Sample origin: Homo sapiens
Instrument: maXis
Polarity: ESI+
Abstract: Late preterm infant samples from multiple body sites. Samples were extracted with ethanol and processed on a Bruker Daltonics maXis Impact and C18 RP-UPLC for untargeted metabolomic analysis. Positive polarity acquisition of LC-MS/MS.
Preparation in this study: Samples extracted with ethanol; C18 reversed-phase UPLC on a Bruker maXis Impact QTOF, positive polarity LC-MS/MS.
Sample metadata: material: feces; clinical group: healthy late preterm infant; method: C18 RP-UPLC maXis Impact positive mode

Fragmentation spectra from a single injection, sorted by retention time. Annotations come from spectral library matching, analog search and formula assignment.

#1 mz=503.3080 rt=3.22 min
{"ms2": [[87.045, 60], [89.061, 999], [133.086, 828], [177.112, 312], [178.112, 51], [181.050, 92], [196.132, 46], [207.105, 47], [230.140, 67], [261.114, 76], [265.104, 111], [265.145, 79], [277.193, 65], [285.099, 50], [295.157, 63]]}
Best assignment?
Ion formula C22H47O12+; adduct and structure open. Likely class: Organooxygen compounds.
Annotated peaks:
- m/z 87.045 C4H7O2+
- m/z 89.061 C4H9O2+
- m/z 133.086 C6H13O3+
- m/z 177.112 C8H17O4+
- m/z 181.050 C9H9O4+
- m/z 207.105 C12H15O3+
- m/z 261.114 C15H17O4+
- m/z 265.145 C15H21O4+

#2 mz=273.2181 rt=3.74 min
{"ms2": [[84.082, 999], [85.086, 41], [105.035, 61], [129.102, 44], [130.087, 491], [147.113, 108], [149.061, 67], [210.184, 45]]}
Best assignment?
C14H28N2O3, seen as [M+H]+. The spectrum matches Lys-C8:0, CCCCCCCC(=O)NC(CCCCN)C(=O)O (MSI level 2).
Annotated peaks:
- m/z 84.082 C5H10N+ (C9H19NO3 lost)
- m/z 129.102 C6H13N2O+ (C8H16O2 lost)
- m/z 130.087 C6H12NO2+ (piece *C(CCCCN)C(=O)O)
- m/z 147.113 C6H15N2O2+ (piece *NC(CCCCN)C(=O)O)
- m/z 210.184 C13H24NO+ (CH5NO2 lost)

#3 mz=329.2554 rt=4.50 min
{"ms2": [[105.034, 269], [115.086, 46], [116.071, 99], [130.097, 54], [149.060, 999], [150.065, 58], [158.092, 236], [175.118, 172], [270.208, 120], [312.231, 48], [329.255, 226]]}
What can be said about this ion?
Ion C16H33N4O3+; neutral C16H32N4O3, RDBE 3; structure open.
Annotated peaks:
- m/z 105.034 C7H5O+
- m/z 115.086 C5H11N2O+
- m/z 116.071 C5H10NO2+
- m/z 130.097 C5H12N3O+ (C11H21NO2 lost)
- m/z 149.060 C9H9O2+ (C7H24N4O lost)
- m/z 158.092 C6H12N3O2+ (C10H21NO lost)
- m/z 175.118 C6H15N4O2+ (C10H18O lost)
- m/z 270.208 C15H28NO3+ (CH5N3 lost)
- m/z 312.231 C16H30N3O3+ (NH3 lost)
- m/z 329.255 C16H33N4O3+ precursor

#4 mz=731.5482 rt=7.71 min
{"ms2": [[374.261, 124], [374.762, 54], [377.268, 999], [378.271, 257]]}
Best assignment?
Ion formula C42H76NaO8+; adduct and structure open.

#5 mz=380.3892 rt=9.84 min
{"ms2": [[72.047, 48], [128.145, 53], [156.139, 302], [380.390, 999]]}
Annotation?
Ion formula C25H50NO+; adduct and structure open.
Annotated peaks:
- m/z 128.145 C8H18N+
- m/z 156.139 C9H18NO+
- m/z 380.390 C25H50NO+ precursor

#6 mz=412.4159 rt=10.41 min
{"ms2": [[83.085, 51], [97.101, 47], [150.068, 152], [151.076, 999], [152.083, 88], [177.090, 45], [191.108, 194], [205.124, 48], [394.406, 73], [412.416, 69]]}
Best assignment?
Ion C26H54NO2+; neutral C26H53NO2, RDBE 1; structure open.
Annotated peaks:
- m/z 83.085 C6H11+
- m/z 97.101 C7H13+
- m/z 394.406 C26H52NO+ (H2O lost)
- m/z 412.416 C26H54NO2+ precursor

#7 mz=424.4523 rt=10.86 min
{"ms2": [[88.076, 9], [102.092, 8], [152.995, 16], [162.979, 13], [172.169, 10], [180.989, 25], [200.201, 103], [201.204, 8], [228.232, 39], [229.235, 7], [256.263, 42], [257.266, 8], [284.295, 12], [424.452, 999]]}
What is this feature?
Likely formula C28H57NO ([M+H]+, ion C28H58NO+). Likely class: Fatty Acyls.
Chance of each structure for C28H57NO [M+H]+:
- N-hexadecyldodecanamide, CCCCCCCCCCCCCCCCNC(=O)CCCCCCCCCCC 46%
- N-dodecylhexadecanamide, CCCCCCCCCCCCCCCC(=O)NCCCCCCCCCCCC 14%
- N-octadecyldecanamide, CCCCCCCCCCCCCCCCCCNC(=O)CCCCCCCCC 7%
- N-octylicosanamide, CCCCCCCCCCCCCCCCCCCC(=O)NCCCCCCCC 4%
- N-tetradecyltetradecanamide, CCCCCCCCCCCCCCNC(=O)CCCCCCCCCCCCC 3%
- something else 26%
Annotated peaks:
- m/z 88.076 C4H10NO+
- m/z 102.092 C5H12NO+
- m/z 172.169 C10H22NO+
- m/z 200.201 C12H26NO+
- m/z 228.232 C14H30NO+ (C14H28 lost)
- m/z 256.263 C16H34NO+ (C12H24 lost)
- m/z 284.295 C18H38NO+ (C10H20 lost)
- m/z 424.452 C28H58NO+ precursor
